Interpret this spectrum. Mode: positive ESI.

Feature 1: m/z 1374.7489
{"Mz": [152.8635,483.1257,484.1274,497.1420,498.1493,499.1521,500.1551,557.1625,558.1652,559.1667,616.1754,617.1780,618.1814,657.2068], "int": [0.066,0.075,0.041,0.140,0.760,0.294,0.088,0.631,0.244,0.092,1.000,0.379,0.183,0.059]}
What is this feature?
Unassigned. Retention 4.1 min.

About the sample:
Organism or sample type: Golden Syrian hamster
Acquired on: Q Exactive Plus
Sample metadata: material: spleen; health: uninfected; treatment: antibiotics; method: C8 column, positive mode, Q Exactive Plus
Study: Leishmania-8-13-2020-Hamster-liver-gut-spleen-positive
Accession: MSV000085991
